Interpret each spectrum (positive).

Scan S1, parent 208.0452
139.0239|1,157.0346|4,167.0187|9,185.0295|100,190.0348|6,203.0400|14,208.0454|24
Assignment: Unknown. Observed at 0.8 min.

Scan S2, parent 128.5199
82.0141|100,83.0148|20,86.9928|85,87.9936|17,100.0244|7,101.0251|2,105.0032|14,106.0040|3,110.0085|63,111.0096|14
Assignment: Unknown. Observed at 0.9 min.

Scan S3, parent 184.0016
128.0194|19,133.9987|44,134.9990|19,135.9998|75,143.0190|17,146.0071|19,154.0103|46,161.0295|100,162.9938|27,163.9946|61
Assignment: Unknown. Observed at 0.8 min.

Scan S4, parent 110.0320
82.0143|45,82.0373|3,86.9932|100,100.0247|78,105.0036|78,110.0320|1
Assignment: Not annotated. Observed at 0.8 min.

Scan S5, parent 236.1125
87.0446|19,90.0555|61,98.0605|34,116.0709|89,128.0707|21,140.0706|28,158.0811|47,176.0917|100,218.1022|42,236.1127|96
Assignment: Ion C9H18NO6+, likely [M+H]+ of C9H17NO6; structure open. Class: Carboxylic acids and derivatives. Observed at 1.2 min.
Assigned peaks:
  87.0446 C4H7O2+ (loss of C5H11NO4)
  90.0555 C3H8NO2+ (loss of C6H10O4)
  98.0605 C5H8NO+ (loss of C4H10O5)
  116.0709 C5H10NO2+ (loss of C4H8O4)
  128.0707 C6H10NO2+ (loss of C3H8O4)
  140.0706 C7H10NO2+ (loss of C2H8O4)
  158.0811 C7H12NO3+ (loss of C2H6O3)
  176.0917 C7H14NO4+ (loss of C2H4O2)
  218.1022 C9H16NO5+ (loss of H2O)
  236.1127 C9H18NO6+ (precursor)

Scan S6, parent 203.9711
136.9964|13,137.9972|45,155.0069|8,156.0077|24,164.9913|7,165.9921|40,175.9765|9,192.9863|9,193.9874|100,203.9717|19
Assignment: Not annotated. Observed at 0.9 min.

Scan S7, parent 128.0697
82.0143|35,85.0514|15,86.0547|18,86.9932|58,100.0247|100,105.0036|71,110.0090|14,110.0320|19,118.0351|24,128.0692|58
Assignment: No annotation. Observed at 1.1 min.

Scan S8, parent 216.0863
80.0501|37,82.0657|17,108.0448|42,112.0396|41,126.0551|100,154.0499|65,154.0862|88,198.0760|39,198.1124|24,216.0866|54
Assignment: Ion formula C9H14NO5+; adduct and structure open. Observed at 0.7 min.
Assigned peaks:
  80.0501 C5H6N+ (loss of C4H8O5)
  82.0657 C5H8N+ (loss of C4H6O5)
  108.0448 C6H6NO+ (loss of C3H8O4)
  112.0396 C5H6NO2+ (loss of C4H8O3)
  126.0551 C6H8NO2+ (loss of C3H6O3)
  154.0499 C7H8NO3+ (loss of C2H6O2)
  154.0862 C8H12NO2+ (loss of CH2O3)
  198.0760 C9H12NO4+ (loss of H2O)
  216.0866 C9H14NO5+ (precursor)

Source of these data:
Acquired on: Q Exactive
Run type: medium control
Extract: methanol
Project: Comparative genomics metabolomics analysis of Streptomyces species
Keywords: Clavulanic acid, Streptomyces, Microbial metabolomics
